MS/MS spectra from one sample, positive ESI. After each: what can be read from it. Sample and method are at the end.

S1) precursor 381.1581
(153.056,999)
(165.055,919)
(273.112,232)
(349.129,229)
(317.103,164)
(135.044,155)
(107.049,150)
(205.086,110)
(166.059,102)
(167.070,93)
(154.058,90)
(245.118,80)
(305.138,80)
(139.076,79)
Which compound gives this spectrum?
[M+H]+ of methyl 4-(4,6-dihydroxy-5-methoxy-2,5-dimethyl-3-oxocyclohexen-1-yl)oxy-2-hydroxy-3,6-dimethylbenzoate (C19H24O8); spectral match. COC(=O)c1c(C)cc(OC2=C(C)C(=O)C(O)C(C)(OC)C2O)c(C)c1O The spectrum does not separate it from methyl 2-(4,5-dihydroxy-6-methoxy-3,6-dimethyl-2-oxocyclohex-3-en-1-yl)oxy-4-hydroxy-3,6-dimethylbenzoate (COC(=O)c1c(C)cc(O)c(C)c1OC1C(=O)C(C)=C(O)C(O)C1(C)OC). Elutes at 5.6 min.
Peak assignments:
  107.049 = C7H7O+
  135.044 = C8H7O2+
  139.076 = C8H11O2+
  153.056 = C8H9O3+
  165.055 = C9H9O3+
  167.070 = C9H11O3+
  205.086 = C12H13O3+ loss of C7H12O5
  245.118 = C15H17O3+ loss of C4H8O5
  273.112 = C16H17O4+ loss of C3H8O4
  305.138 = C17H21O5+ loss of C2H4O3
  317.103 = C17H17O6+ loss of C2H8O2
  349.129 = C18H21O7+ loss of CH4O

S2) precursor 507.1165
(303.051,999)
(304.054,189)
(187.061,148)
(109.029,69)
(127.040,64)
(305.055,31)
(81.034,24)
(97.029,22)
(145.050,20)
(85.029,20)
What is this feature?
C23H22O13, seen as [M+H]+. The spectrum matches Quercetin-3-O-glucosyl-6''-acetate, CC(=O)OCC1OC(Oc2c(-c3ccc(O)c(O)c3)oc3cc(O)cc(O)c3c2=O)C(O)C(O)C1O (MSI level 2). Regioisomers cannot be ruled out by MS2. Belongs to Phenylpropanoids and polyketides / Flavonoids. Elutes at 4.9 min.
Peak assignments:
  81.034 = C5H5O+
  85.029 = C4H5O2+
  97.029 = C5H5O2+
  109.029 = C6H5O2+
  127.040 = C6H7O3+
  145.050 = C6H9O4+
  187.061 = C8H11O5+
  303.051 = C15H11O7+

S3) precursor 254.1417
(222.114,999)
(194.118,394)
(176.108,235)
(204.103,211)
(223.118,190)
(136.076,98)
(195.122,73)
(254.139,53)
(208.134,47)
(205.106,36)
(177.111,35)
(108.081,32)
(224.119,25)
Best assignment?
C13H20NO4+; most likely C13H19NO4 as [M+H]+. No structure assigned. Elutes at 5.6 min.
Peak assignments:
  136.076 = C8H10NO+ loss of C5H10O3
  176.108 = C11H14NO+ loss of C2H6O3
  194.118 = C11H16NO2+ loss of C2H4O2
  204.103 = C12H14NO2+ loss of CH6O2
  208.134 = C12H18NO2+ loss of CH2O2
  222.114 = C12H16NO3+ loss of CH4O
  254.139 = C13H20NO4+ (precursor)

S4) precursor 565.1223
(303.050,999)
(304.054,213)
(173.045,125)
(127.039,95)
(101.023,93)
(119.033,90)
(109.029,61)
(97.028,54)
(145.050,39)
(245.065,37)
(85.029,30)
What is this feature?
Composition C25H25O15+; not identified further. Elutes at 5.1 min.
Peak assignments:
  97.028 = C5H5O2+
  101.023 = C4H5O3+
  109.029 = C6H5O2+
  119.033 = C4H7O4+
  127.039 = C6H7O3+
  173.045 = C7H9O5+
  303.050 = C15H11O7+

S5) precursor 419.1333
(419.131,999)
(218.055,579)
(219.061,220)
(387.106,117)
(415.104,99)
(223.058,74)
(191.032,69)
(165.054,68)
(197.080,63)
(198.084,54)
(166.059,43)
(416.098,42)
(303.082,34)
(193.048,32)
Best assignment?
C19H24NaO9+; most likely C19H24O9 as [M+Na]+. No structure assigned. Class: Benzene and substituted derivatives. Elutes at 5.4 min.
Peak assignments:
  165.054 = C9H9O3+
  191.032 = C8H8NaO4+
  193.048 = C8H10NaO4+
  218.055 = C10H11NaO4+•
  223.058 = C9H12NaO5+ loss of C10H12O4
  387.106 = C18H20NaO8+ loss of CH4O
  419.131 = C19H24NaO9+ (precursor)

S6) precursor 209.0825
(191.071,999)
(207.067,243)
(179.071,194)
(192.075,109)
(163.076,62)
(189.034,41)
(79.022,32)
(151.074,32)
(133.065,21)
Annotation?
C11H13O4+; most likely C11H12O4 as [M+H]+. No structure assigned. Elutes at 5.2 min.
Peak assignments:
  163.076 = C10H11O2+ loss of CH2O2
  179.071 = C10H11O3+ loss of CH2O
  191.071 = C11H11O3+ loss of H2O
Chance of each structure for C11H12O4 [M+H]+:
  3,4-Dimethoxycinnamic acid, COc1ccc(C=CC(=O)O)cc1OC: 28%
  none of these: 72%

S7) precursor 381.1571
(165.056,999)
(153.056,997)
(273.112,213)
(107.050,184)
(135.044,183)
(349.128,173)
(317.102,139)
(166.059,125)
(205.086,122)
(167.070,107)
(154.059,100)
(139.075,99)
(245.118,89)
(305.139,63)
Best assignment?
[M+H]+, C19H24O8, COC(=O)c1c(C)cc(OC2=C(C)C(=O)C(O)C(C)(OC)C2O)c(C)c1O, methyl 4-(4,6-dihydroxy-5-methoxy-2,5-dimethyl-3-oxocyclohexen-1-yl)oxy-2-hydroxy-3,6-dimethylbenzoate [level 2] Alternative with the same formula: methyl 2-(4,5-dihydroxy-6-methoxy-3,6-dimethyl-2-oxocyclohex-3-en-1-yl)oxy-4-hydroxy-3,6-dimethylbenzoate (COC(=O)c1c(C)cc(O)c(C)c1OC1C(=O)C(C)=C(O)C(O)C1(C)OC). Elutes at 5.6 min.
Peak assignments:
  107.050 = C7H7O+
  135.044 = C8H7O2+
  139.075 = C8H11O2+
  153.056 = C8H9O3+
  165.056 = C9H9O3+
  167.070 = C9H11O3+
  205.086 = C12H13O3+ loss of C7H12O5
  245.118 = C15H17O3+ loss of C4H8O5
  273.112 = C16H17O4+ loss of C3H8O4
  305.139 = C17H21O5+ loss of C2H4O3
  317.102 = C17H17O6+ loss of C2H8O2
  349.128 = C18H21O7+ loss of CH4O

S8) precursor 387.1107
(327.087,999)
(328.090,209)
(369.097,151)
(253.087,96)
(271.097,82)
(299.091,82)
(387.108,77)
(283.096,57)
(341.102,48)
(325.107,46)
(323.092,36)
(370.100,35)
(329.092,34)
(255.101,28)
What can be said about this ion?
C20H18O8, seen as [M+H]+. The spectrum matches 2-[3-[3-hydroxy-4-(4-hydroxyphenyl)-2,5-dimethoxyphenyl]-5-oxo-2H-furan-2-yl]acetic acid, COc1cc(C2=CC(=O)OC2CC(=O)O)c(OC)c(O)c1-c1ccc(O)cc1 (MSI level 2). Regioisomers cannot be ruled out by MS2. Compound class: Benzene and substituted derivatives. Elutes at 5.5 min.
Peak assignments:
  253.087 = C16H13O3+ loss of C4H6O5
  255.101 = C16H15O3+ loss of C4H4O5
  271.097 = C16H15O4+ loss of C4H4O4
  283.096 = C17H15O4+ loss of C3H4O4
  299.091 = C17H15O5+ loss of C3H4O3
  323.092 = C19H15O5+ loss of CH2O2 + H2O
  325.107 = C19H17O5+ loss of CH2O3
  327.087 = C18H15O6+ (piece *C1OC(=O)C=C1c1cc(OC)c(-c2ccc(O)cc2)c(O)c1OC)
  341.102 = C19H17O6+ loss of CH2O2
  369.097 = C20H17O7+ loss of H2O
  387.108 = C20H19O8+ (precursor)

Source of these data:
Acquired on: Maxis II HD Bruker q-TOF
Preparation in this study: Natural product library plate 15 injected at 5 or 10 uL; Bruker Maxis II HD q-TOF, data-dependent MS/MS with varied filtering windows.
Method: filtering window 9 Da
Material: NIH natural products library plate 15
Study: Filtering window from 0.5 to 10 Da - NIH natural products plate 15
